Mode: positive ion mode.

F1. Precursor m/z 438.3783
438.3797 650 precursor
421.3531 377 C23H49O6+ (loss of NH3)
239.1497 999 C10H23O6+ (loss of C13H29N)
177.1119 62
133.0859 247
89.0606 139
Result: C23H52NO6+; most likely C23H48O6 as [M+NH4]+. No structure assigned. Likely class: Organooxygen compounds. It comes off at 2.1 min.
Chance of each structure for C23H48O6 [M+NH4]+: 2-[2-[2-[2-(2-tridecoxyethoxy)ethoxy]ethoxy]ethoxy]ethanol, CCCCCCCCCCCCCOCCOCCOCCOCCOCCO (20%) | CCCCCCCCCCCC(C)OCCOCCOCCOCCOCCO (in silico) (8%) | CC(C)CC(C)CCCC(C)CCOCCOCCOCCOCCOCCO (3%) | other (69%)

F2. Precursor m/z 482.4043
482.4046 999 precursor
465.3784 277 C25H53O7+ (loss of NH3)
283.1757 882 C12H27O7+ (loss of C13H29N)
239.1490 59 C10H23O6+
177.1120 118
133.0863 232
89.0610 124
Result: C25H56NO7+; most likely C25H52O7 as [M+NH4]+. No structure assigned. Likely class: Organooxygen compounds. It comes off at 2.1 min.
Chance of each structure for C25H52O7 [M+NH4]+: CCCCCCCCCCCCCOCCOCCOCCOCCOCCOCCO (22%) | CCCCCCCCCCCC(C)OCCOCCOCCOCCOCCOCCO (in silico) (10%) | other (68%)

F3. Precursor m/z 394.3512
394.3533 243 precursor
377.3265 472 C21H45O5+ (loss of NH3)
195.1228 999 C8H19O5+ (loss of C13H29N)
177.1123 52
133.0858 181
89.0603 126
Result: C21H48NO5+; most likely C21H44O5 as [M+NH4]+. No structure assigned. Likely class: Organooxygen compounds. It comes off at 2.2 min.
Chance of each structure for C21H44O5 [M+NH4]+: 2-[2-[2-(2-tridecoxyethoxy)ethoxy]ethoxy]ethanol, CCCCCCCCCCCCCOCCOCCOCCOCCO (26%) | 2-[2-[2-[2-(11-methyldodecoxy)ethoxy]ethoxy]ethoxy]ethanol, CC(C)CCCCCCCCCCOCCOCCOCCOCCO (3%) | other (71%)

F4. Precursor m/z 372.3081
372.3127 134 precursor
355.2844 546 C21H39O4+ (loss of NH3)
337.2740 844 C21H37O3+ (loss of H2O + NH3)
263.2365 999 C18H31O+ (loss of C3H11NO3)
245.2259 529 C18H29+ (loss of C3H13NO4)
175.1485 90 C13H19+ (loss of C8H23NO4)
165.1628 74 C12H21+
161.1329 69 C12H17+
147.1158 109 C11H15+
133.1006 100 C10H13+
123.1177 70 C9H15+
121.1011 110 C9H13+
95.0854 90 C7H11+
81.0705 98 C6H9+
Result: [M+NH4]+ of MG 18:2, C21H38O4. It comes off at 2.2 min.

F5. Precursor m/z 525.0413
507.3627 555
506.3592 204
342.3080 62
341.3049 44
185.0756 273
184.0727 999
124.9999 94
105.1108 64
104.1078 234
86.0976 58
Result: No confident match or formula. It comes off at 2.4 min.

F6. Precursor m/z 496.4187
496.4213 999 precursor
479.3948 192 C26H55O7+ (loss of NH3)
283.1759 682 C12H27O7+
184.0731 39
177.1119 73
133.0860 136
89.0607 72
Result: C26H58NO7+; most likely C26H54O7 as [M+NH4]+. No structure assigned. Likely class: Organooxygen compounds. It comes off at 2.5 min.
Chance of each structure for C26H54O7 [M+NH4]+: 3,6,9,12,15,18-Hexaoxadotriacontan-1-ol, CCCCCCCCCCCCCCOCCOCCOCCOCCOCCOCCO (30%) | CCCCCCCCCCCCC(C)OCCOCCOCCOCCOCCOCCO (in silico) (7%) | other (63%)

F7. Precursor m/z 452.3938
452.3943 674 precursor
435.3681 358 C24H51O6+ (loss of NH3)
239.1490 999 C10H23O6+
177.1118 58
133.0856 216
89.0603 119
Result: C24H54NO6+; most likely C24H50O6 as [M+NH4]+. No structure assigned. Likely class: Organooxygen compounds. It comes off at 2.6 min.
Chance of each structure for C24H50O6 [M+NH4]+: CCCCCCCCCCCCCCOCCOCCOCCOCCOCCO (43%) | CCCCCCCCCCCCC(C)OCCOCCOCCOCCOCCO (in silico) (5%) | other (52%)

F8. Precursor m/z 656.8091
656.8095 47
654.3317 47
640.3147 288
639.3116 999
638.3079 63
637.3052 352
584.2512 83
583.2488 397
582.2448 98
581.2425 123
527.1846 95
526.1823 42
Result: Not annotated. It comes off at 2.7 min.

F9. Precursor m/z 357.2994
357.3000 834 precursor
340.2278 52
339.2890 999 C21H39O3+ (loss of H2O)
339.1808 58
297.1352 58
292.9838 66
283.2632 172 C18H35O2+ (loss of C3H6O2)
265.2533 602 C18H33O+ (loss of C3H8O3)
247.2414 441 C18H31+ (loss of C3H10O4)
163.1474 60 C12H19+ (loss of C9H22O4)
149.1319 64 C11H17+
135.1163 201 C10H15+
121.1015 158 C9H13+
57.0708 52 C4H9+
Result: C21H40O4, [M+H]+: MG 18:1 or an isomer (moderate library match). Class: monoacylglycerol. It comes off at 2.9 min.

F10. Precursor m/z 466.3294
466.3281 999 precursor
448.3166 121 C23H47NO5P+ (loss of H2O)
392.2924 27 C20H43NO4P+ (loss of C3H6O2)
312.3249 140 C20H42NO+ (loss of C3H7O5P)
294.3148 310 C20H40N+ (loss of C3H9O6P)
155.0097 12 C3H8O5P+
Result: C23H49NO6P+; most likely C23H48NO6P as [M+H]+. No structure assigned. Likely class: Glycerophospholipids. It comes off at 2.9 min.

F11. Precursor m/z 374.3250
374.3261 236 precursor
357.2996 936 C21H41O4+ (loss of NH3)
339.2888 999 C21H39O3+ (loss of H2O + NH3)
283.2599 100
265.2525 774 C18H33O+ (loss of C3H11NO3)
247.2408 303 C18H31+ (loss of C3H13NO4)
165.1638 43 C12H21+
151.1459 50
149.1303 53
135.1156 126
121.1011 92 C9H13+
83.0855 42 C6H11+
Result: [M+NH4]+ of MG 18:1, C21H40O4. It comes off at 3.0 min.

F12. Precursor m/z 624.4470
624.4461 576 precursor
607.4185 138 C35H59O8+ (loss of NH3)
431.3882 999 C29H51O2+ (loss of C6H11NO6)
383.3292 56 C27H43O+
383.2549 89
359.2462 96
341.2359 120 C22H31NO2+•
165.0904 438 C10H13O2+
Result: C35H62NO8+; most likely C35H58O8 as [M+NH4]+. No structure assigned. Likely class: Prenol lipids. It comes off at 3.2 min.
Chance of each structure for C35H58O8 [M+NH4]+: Cc1c(C)c2c(c(C)c1OC1OC(C(=O)O)C(O)C(O)C1O)CCC(C)(CCCC(C)CCCC(C)CCCC(C)C)O2 (in silico) (23%) | other (77%)

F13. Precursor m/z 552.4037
552.4029 905 precursor
546.3513 999
534.3886 61 C28H57NO6P+ (loss of H2O)
487.2755 605
471.2567 97
341.3008 41
184.0718 356
Result: [M+H]+ of LPC 20:0, C28H58NO7P (rule-based lipid annotation). It comes off at 3.2 min.

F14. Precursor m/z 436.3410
436.3418 954 precursor
391.2836 896 C24H39O4+ (loss of C2H7N)
279.1586 151 C16H23O4+ (loss of C10H23N)
261.1473 43
167.0332 193 C8H7O4+
149.0229 999 C8H5O3+
113.1324 42 C8H17+
Result: C26H46NO4+; most likely C26H42O4 as [M+NH4]+. No structure assigned. Likely class: Benzene and substituted derivatives. It comes off at 3.9 min.

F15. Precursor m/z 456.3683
456.3661 391 precursor
439.3404 999 C26H47O5+ (loss of NH3)
421.3263 82
415.2716 140
395.3516 118 C25H47O3+ (loss of CH3NO2)
379.3194 88 C24H43O3+ (loss of C2H7NO2)
361.3101 145 C24H41O2+ (loss of C2H9NO3)
351.3254 559 C23H43O2+ (loss of C3H7NO3)
335.3300 80 C23H43O+ (loss of C3H7NO4)
333.3144 418 C23H41O+ (loss of C3H9NO4)
317.3215 72 C23H41+ (loss of C3H9NO5)
315.3034 155 C23H39+ (loss of C3H11NO5)
127.0744 49 C7H11O2+
Result: C26H50NO5+; most likely C26H46O5 as [M+NH4]+. No structure assigned. Likely class: Fatty Acyls. It comes off at 4.0 min.
Chance of each structure for C26H46O5 [M+NH4]+: CCCCCCCCCCCCCCCCCC=C1CC(CO)(COC(C)=O)OC1=O (46%) | other (54%)

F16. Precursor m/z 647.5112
647.5099 999 precursor
367.3170 104
184.0725 643 C5H15NO4P+
Result: SM 30:1;O2, C35H71N2O6P, [M+H]+; sphingomyelin by its class-specific fragments. It comes off at 4.4 min.

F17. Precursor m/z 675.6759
675.6733 329 precursor
338.3408 999 C22H44NO+
321.3152 174 C22H41O+
303.3044 78 C22H39+
Result: Ion formula C44H87N2O2+; adduct and structure open. Likely class: Fatty Acyls. It comes off at 4.5 min.

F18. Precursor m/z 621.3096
621.3113 999 precursor
565.2483 177 C29H43O7P2+ (loss of C4H8)
509.1857 243 C25H35O7P2+ (loss of C8H16)
453.1227 72 C21H27O7P2+ (loss of C12H24)
433.1539 17 C19H31O7P2+ (loss of C14H20)
397.0598 14 C17H19O7P2+
335.1775 42
279.1145 44 C15H20O3P+
271.2055 30 C19H27O+
223.0517 45 C11H12O3P+
215.1427 12 C15H19O+
Result: C33H51O7P2+; most likely C33H50O7P2 as [M+H]+. No structure assigned. Likely class: Benzene and substituted derivatives. It comes off at 4.9 min.
Chance of each structure for C33H50O7P2 [M+H]+: CC(C)(C)c1ccc(OP2OCC3(CO2)COP(=O)(Oc2ccc(C(C)(C)C)cc2C(C)(C)C)OC3)c(C(C)(C)C)c1 (30%) | CC(C)(C)c1ccc(OP2(=O)OCC3(CO2)COP(=O)(c2ccc(C(C)(C)C)cc2C(C)(C)C)OC3)c(C(C)(C)C)c1 (in silico) (4%) | other (66%)

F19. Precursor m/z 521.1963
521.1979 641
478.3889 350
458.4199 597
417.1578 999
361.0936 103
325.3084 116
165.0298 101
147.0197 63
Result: Unassigned. It comes off at 5.0 min.

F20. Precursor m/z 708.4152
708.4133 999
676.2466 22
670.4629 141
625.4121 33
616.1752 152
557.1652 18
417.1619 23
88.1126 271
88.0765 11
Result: Unknown. It comes off at 5.0 min.

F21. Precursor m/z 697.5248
697.5251 999 precursor
638.4504 268 C34H66NNaO6P+ (loss of C3H9N)
608.4644 394
590.4528 25
514.4592 156
184.0728 40
Result: C37H75N2NaO6P+; most likely C37H75N2O6P as [M+Na]+. No structure assigned. Likely class: Sphingolipids. It comes off at 5.2 min.

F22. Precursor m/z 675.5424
675.5432 999 precursor
617.1775 27
616.1763 170
615.1813 24
352.3561 32 C23H46NO+
184.0727 492 C5H15NO4P+
Result: [M+H]+ of SM 32:1;O2, C37H75N2O6P (rule-based lipid annotation). It comes off at 5.3 min.

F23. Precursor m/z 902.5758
902.5745 165 precursor
885.5472 158 C47H82O13P+ (loss of NH3)
858.5728 126
625.5185 999
339.2890 48 C21H39O3+
Result: C47H85NO13P+; most likely C47H81O13P as [M+NH4]+. No structure assigned. Likely class: Glycerophospholipids. It comes off at 5.3 min.

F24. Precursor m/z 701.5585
701.5596 999 precursor
675.4236 104
184.0729 413 C5H15NO4P+
Result: [M+H]+ of SM 34:2;O2, C39H77N2O6P (rule-based lipid annotation). It comes off at 5.5 min.

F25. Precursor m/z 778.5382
778.5385 999 precursor
754.5380 241
743.2001 12
689.5544 51 C42H76NO4P+•
371.1008 12
184.0729 273 C5H15NO4P+
Result: Level 3: PC 36:6 | C44H76NO8P | [M+H]+. It comes off at 5.5 min.

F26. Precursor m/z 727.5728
727.5740 999 precursor
668.4423 52
184.0732 416 C5H15NO4P+
Result: Level 3: SM 36:3;O2 | C41H79N2O6P | [M+H]+. It comes off at 5.5 min.

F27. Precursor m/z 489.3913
489.3939 999 precursor
429.3728 845 C29H49O2+ (loss of C2H4O2)
401.3776 40 C28H49O+ (loss of C3H4O3)
233.1540 34 C15H21O2+
191.1426 46 C13H19O+
177.0906 191 C11H13O2+
165.0904 57 C10H13O2+
149.0958 52 C10H13O+
137.0955 42 C9H13O+
131.0852 60 C10H11+
Result: Ion formula C31H53O4+; adduct and structure open. It comes off at 5.8 min.

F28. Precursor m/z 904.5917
904.5875 155 precursor
887.5645 142 C47H84O13P+ (loss of NH3)
627.5341 999 C41H71O4+
341.3047 43 C21H41O3+
Result: C47H87NO13P+; most likely C47H83O13P as [M+NH4]+. No structure assigned. Likely class: Glycerophospholipids. It comes off at 5.9 min.

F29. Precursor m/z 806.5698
806.5667 999 precursor
803.9865 52
184.9607 17
184.0733 346 C5H15NO4P+
124.9999 17 C2H6O4P+
Result: phosphatidylcholine; PC 38:6; C46H80NO8P; [M+H]+. It comes off at 6.0 min.

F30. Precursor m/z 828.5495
828.5530 999 precursor
825.8979 6
806.5689 16
769.4788 126 C43H71NaO8P+ (loss of C3H9N)
645.4858 135
623.5024 10
184.0734 14
Result: C46H80NNaO8P+; most likely C46H80NO8P as [M+Na]+. No structure assigned. Likely class: Glycerophospholipids. It comes off at 6.0 min.

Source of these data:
Species: Mus musculus
Study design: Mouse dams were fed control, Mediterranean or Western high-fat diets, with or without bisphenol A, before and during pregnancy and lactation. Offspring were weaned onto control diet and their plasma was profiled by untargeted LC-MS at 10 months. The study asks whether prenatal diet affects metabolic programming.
Treatment: maternal Mediterranean diet plus BPA
Material: plasma
Time: 10 months
Dataset: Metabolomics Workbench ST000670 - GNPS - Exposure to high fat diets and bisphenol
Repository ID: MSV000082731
